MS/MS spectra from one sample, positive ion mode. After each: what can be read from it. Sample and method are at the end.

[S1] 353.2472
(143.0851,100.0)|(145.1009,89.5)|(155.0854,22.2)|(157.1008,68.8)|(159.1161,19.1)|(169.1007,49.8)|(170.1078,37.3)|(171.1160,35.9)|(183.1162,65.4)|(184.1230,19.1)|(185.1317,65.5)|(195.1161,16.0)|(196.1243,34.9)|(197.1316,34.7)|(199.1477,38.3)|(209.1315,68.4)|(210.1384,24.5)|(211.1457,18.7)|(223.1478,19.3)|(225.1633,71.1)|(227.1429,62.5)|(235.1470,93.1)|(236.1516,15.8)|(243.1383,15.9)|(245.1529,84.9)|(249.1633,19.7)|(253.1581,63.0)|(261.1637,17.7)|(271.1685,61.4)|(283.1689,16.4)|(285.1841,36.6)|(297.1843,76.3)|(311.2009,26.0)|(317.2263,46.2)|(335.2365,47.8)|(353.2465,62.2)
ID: The ion is C24H33O2+. Class: Steroids and steroid derivatives. Possibly formed in the source. Observed at 4.9 min.
Assigned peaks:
  143.0851 C11H11+
  145.1009 C11H13+
  155.0854 C12H11+ loss of C12H22O2
  157.1008 C12H13+ loss of C12H20O2
  159.1161 C12H15+ loss of C12H18O2
  169.1007 C13H13+ loss of C11H20O2
  170.1078 C13H14+•
  171.1160 C13H15+ loss of C11H18O2
  183.1162 C14H15+ loss of C10H18O2
  185.1317 C14H17+ loss of C10H16O2
  195.1161 C15H15+ loss of C9H18O2
  196.1243 C15H16+•
  197.1316 C15H17+ loss of C9H16O2
  199.1477 C15H19+ loss of C9H14O2
  209.1315 C16H17+ loss of C8H16O2
  223.1478 C17H19+ loss of C7H14O2
  225.1633 C17H21+ loss of C7H12O2
  227.1429 C16H19O+ loss of C8H14O
  235.1470 C18H19+ loss of C6H14O2
  243.1383 C16H19O2+ loss of C8H14
  245.1529 C16H21O2+ loss of C8H12
  249.1633 C19H21+ loss of C5H12O2
  253.1581 C18H21O+ loss of C6H12O
  271.1685 C18H23O2+ loss of C6H10
  283.1689 C19H23O2+ loss of C5H10
  285.1841 C19H25O2+ loss of C5H8
  297.1843 C20H25O2+ loss of C4H8
  311.2009 C21H27O2+ loss of C3H6
  317.2263 C24H29+ loss of 2 H2O
  335.2365 C24H31O+ loss of H2O
  353.2465 C24H33O2+ precursor

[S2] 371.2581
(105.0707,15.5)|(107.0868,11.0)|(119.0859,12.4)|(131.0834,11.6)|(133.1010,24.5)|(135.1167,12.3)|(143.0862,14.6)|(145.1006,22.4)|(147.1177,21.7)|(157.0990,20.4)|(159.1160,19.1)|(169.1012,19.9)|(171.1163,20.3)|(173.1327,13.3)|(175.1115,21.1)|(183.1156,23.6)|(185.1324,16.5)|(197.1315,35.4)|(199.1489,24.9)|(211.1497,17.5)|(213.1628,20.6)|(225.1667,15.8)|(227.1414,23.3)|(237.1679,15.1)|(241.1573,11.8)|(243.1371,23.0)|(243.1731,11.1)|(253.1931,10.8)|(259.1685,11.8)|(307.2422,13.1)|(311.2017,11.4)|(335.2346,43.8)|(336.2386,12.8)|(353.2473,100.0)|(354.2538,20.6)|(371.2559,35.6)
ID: The ion is C24H35O3+. Class: Steroids and steroid derivatives. Possibly formed in the source. Observed at 4.9 min.
Assigned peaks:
  119.0859 C9H11+
  133.1010 C10H13+
  135.1167 C10H15+
  143.0862 C11H11+
  145.1006 C11H13+
  159.1160 C12H15+
  169.1012 C13H13+
  171.1163 C13H15+
  173.1327 C13H17+ loss of C11H18O3
  175.1115 C12H15O+ loss of C12H20O2
  183.1156 C14H15+ loss of C10H20O3
  185.1324 C14H17+ loss of C10H18O3
  197.1315 C15H17+ loss of C9H18O3
  213.1628 C16H21+ loss of C8H14O3
  241.1573 C17H21O+ loss of C7H14O2
  243.1371 C16H19O2+ loss of C8H16O
  243.1731 C17H23O+ loss of C7H12O2
  259.1685 C17H23O2+ loss of C7H12O
  307.2422 C23H31+ loss of CH2O2 + H2O
  353.2473 C24H33O2+ loss of H2O
  354.2538 C24H34O2+•
  371.2559 C24H35O3+ precursor

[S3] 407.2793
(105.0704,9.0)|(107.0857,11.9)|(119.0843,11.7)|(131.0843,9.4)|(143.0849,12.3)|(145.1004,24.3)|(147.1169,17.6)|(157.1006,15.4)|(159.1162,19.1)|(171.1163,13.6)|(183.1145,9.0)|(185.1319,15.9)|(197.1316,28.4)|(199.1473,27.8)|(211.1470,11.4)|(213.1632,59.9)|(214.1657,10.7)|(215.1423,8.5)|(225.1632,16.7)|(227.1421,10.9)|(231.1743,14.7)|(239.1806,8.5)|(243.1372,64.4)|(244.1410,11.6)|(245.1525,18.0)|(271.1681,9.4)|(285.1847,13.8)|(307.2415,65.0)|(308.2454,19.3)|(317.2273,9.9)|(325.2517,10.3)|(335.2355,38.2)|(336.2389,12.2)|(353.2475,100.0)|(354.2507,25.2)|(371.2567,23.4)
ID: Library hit: 3-alpha-7-beta-12-keto; C24H38O5; [M+H]+; CC(CCC(=O)O)C1CCC2C3C(O)CC4CC(O)CCC4(C)C3CC(=O)C12C. Observed at 4.9 min.
Assigned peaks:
  105.0704 C8H9+
  107.0857 C8H11+
  119.0843 C9H11+
  131.0843 C10H11+
  143.0849 C11H11+
  145.1004 C11H13+
  147.1169 C11H15+
  157.1006 C12H13+
  159.1162 C12H15+
  171.1163 C13H15+
  185.1319 C14H17+
  197.1316 C15H17+
  199.1473 C15H19+
  211.1470 C16H19+ loss of C8H20O5
  213.1632 C16H21+ loss of C8H18O5
  215.1423 C15H19O+ loss of C9H20O4
  231.1743 C16H23O+ loss of C8H16O4
  245.1525 C16H21O2+ loss of C8H18O3
  307.2415 C23H31+ loss of CH8O5
  325.2517 C23H33O+ loss of CH6O4
  353.2475 C24H33O2+ loss of 3 H2O

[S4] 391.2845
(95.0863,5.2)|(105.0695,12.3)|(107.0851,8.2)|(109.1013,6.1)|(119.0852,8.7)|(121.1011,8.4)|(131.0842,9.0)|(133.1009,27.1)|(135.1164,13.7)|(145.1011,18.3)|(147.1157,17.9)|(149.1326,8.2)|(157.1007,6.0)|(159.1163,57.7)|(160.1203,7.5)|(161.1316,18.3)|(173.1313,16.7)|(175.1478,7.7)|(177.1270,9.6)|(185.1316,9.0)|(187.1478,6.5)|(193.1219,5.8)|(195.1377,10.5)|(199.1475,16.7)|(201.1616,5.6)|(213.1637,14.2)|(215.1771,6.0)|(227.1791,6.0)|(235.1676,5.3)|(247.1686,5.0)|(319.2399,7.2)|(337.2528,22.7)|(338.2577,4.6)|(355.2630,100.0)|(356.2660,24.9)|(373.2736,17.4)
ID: The ion is C24H39O4+. Observed at 4.9 min.
Assigned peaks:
  95.0863 C7H11+
  105.0695 C8H9+
  107.0851 C8H11+
  109.1013 C8H13+
  119.0852 C9H11+
  121.1011 C9H13+
  133.1009 C10H13+
  135.1164 C10H15+
  145.1011 C11H13+
  147.1157 C11H15+
  149.1326 C11H17+
  157.1007 C12H13+
  159.1163 C12H15+
  161.1316 C12H17+
  173.1313 C13H17+
  175.1478 C13H19+
  177.1270 C12H17O+
  185.1316 C14H17+
  187.1478 C14H19+
  193.1219 C12H17O2+ loss of C12H22O2
  195.1377 C12H19O2+ loss of C12H20O2
  199.1475 C15H19+ loss of C9H20O4
  213.1637 C16H21+ loss of C8H18O4
  227.1791 C17H23+ loss of C7H16O4
  247.1686 C16H23O2+ loss of C8H16O2
  337.2528 C24H33O+ loss of 3 H2O
  355.2630 C24H35O2+ loss of 2 H2O
  373.2736 C24H37O3+ loss of H2O

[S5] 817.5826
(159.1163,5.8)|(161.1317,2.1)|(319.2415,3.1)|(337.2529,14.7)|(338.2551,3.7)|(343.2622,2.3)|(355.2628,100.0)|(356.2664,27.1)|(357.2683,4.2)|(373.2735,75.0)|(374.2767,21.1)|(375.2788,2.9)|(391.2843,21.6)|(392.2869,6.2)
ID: The ion is C48H81O10+. Observed at 5.0 min.
Assigned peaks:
  159.1163 C12H15+
  337.2529 C24H33O+
  355.2628 C24H35O2+
  373.2735 C24H37O3+
  391.2843 C24H39O4+
Possible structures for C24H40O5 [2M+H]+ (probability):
  cholic acid, CC(CCC(=O)O)C1CCC2C3C(O)CC4CC(O)CCC4(C)C3CC(O)C12C, p=30%
  not listed, p=70%

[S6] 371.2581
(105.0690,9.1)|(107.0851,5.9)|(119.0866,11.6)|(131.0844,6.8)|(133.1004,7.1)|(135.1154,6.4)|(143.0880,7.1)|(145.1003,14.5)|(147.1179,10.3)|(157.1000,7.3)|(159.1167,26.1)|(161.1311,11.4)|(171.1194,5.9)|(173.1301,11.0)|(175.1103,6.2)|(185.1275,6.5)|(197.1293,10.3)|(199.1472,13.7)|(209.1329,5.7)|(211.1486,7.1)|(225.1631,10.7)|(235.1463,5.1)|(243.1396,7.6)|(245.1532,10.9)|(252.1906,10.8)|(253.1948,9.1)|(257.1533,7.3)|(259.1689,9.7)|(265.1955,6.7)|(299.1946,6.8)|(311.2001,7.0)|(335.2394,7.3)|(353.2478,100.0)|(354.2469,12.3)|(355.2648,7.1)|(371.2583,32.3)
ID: The ion is C24H35O3+. Class: Steroids and steroid derivatives. Observed at 5.1 min.
Assigned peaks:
  105.0690 C8H9+
  107.0851 C8H11+
  131.0844 C10H11+
  133.1004 C10H13+
  145.1003 C11H13+
  157.1000 C12H13+
  159.1167 C12H15+
  199.1472 C15H19+ loss of C9H16O3
  209.1329 C16H17+ loss of C8H18O3
  211.1486 C16H19+ loss of C8H16O3
  225.1631 C17H21+ loss of C7H14O3
  245.1532 C16H21O2+ loss of C8H14O
  253.1948 C19H25+ loss of C5H10O3
  257.1533 C17H21O2+ loss of C7H14O
  259.1689 C17H23O2+ loss of C7H12O
  265.1955 C20H25+ loss of C4H10O3
  311.2001 C21H27O2+ loss of C3H8O
  353.2478 C24H33O2+ loss of H2O
  371.2583 C24H35O3+ precursor

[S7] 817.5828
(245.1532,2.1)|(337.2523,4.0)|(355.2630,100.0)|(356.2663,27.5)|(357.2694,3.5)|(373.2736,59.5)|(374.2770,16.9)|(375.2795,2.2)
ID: The ion is C48H81O10+. Observed at 5.2 min.
Assigned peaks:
  355.2630 C24H35O2+
  373.2736 C24H37O3+

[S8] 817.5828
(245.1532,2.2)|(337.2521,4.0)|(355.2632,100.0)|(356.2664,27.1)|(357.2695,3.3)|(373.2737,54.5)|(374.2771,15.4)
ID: The ion is C48H81O10+. Observed at 5.2 min.
Assigned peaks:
  337.2521 C24H33O+
  355.2632 C24H35O2+
  373.2737 C24H37O3+

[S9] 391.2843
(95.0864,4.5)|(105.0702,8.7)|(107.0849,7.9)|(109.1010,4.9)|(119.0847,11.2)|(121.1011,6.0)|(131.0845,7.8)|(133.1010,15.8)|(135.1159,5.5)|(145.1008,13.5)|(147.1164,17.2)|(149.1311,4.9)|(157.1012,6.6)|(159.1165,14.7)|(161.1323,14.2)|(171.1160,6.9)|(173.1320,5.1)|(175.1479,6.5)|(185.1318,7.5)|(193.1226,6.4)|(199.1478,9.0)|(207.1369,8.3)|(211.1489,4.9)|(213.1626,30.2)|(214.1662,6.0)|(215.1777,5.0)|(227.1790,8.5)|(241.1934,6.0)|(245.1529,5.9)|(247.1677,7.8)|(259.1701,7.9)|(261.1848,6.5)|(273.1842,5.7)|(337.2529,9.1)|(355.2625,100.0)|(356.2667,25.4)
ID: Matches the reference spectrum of cholic acid. Formula C24H40O5, ion [M+H-H2O]+, structure C1(O)CCC2(C)C(C1)CC(O)C1C2CC(O)C2(C)C(C(C)CCC(=O)O)CCC12. Alternative with the same formula: CC(CCC(=O)O)C1CCC2(O)C3C(O)CC4CC(O)CCC4(C)C3CCC12C. Observed at 5.2 min.
Assigned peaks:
  105.0702 C8H9+
  107.0849 C8H11+
  109.1010 C8H13+
  119.0847 C9H11+
  121.1011 C9H13+
  131.0845 C10H11+
  133.1010 C10H13+
  135.1159 C10H15+
  145.1008 C11H13+
  147.1164 C11H15+
  149.1311 C11H17+
  157.1012 C12H13+
  159.1165 C12H15+
  161.1323 C12H17+
  171.1160 C13H15+
  173.1320 C13H17+
  175.1479 C13H19+
  185.1318 C14H17+
  193.1226 C12H17O2+ loss of C12H22O2
  199.1478 C15H19+ loss of C9H20O4
  207.1369 C13H19O2+ loss of C11H20O2
  213.1626 C16H21+ loss of C8H18O4
  227.1790 C17H23+ loss of C7H16O4
  245.1529 C16H21O2+ loss of C8H18O2
  247.1677 C16H23O2+ loss of C8H16O2
  261.1848 C17H25O2+ loss of C7H14O2
  273.1842 C18H25O2+ loss of C6H14O2
  337.2529 C24H33O+ loss of 3 H2O
  355.2625 C24H35O2+ loss of 2 H2O

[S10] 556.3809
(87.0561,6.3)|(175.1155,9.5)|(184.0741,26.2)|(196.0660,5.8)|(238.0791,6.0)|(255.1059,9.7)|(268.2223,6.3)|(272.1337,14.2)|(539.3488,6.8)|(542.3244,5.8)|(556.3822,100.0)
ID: Not annotated. Observed at 5.5 min.

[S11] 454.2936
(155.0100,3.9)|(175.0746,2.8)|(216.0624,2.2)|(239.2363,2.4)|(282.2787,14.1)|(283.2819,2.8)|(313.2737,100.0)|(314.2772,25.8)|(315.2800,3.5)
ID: LPE 16:0, C21H44NO7P, [M+H]+; lysophosphatidylethanolamine by its class-specific fragments. The spectrum gives chain length, not branching or attachment site. Observed at 6.4 min.
Assigned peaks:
  282.2787 C18H36NO+ loss of C3H9O6P
  313.2737 C19H37O3+ loss of C2H8NO4P

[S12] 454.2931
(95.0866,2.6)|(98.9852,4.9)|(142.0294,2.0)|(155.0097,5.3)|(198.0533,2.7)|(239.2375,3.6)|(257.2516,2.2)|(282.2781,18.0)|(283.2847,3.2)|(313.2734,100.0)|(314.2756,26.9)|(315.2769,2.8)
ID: Fragments are those of a lysophosphatidylethanolamine. Mass fits LPE 16:0, C21H44NO7P, as [M+H]+. Observed at 6.5 min.
Assigned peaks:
  155.0097 C3H8O5P+
  282.2781 C18H36NO+ loss of C3H9O6P
  313.2734 C19H37O3+ loss of C2H8NO4P

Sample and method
Sample origin: Mus musculus
Mass spectrometer: impact
Preparation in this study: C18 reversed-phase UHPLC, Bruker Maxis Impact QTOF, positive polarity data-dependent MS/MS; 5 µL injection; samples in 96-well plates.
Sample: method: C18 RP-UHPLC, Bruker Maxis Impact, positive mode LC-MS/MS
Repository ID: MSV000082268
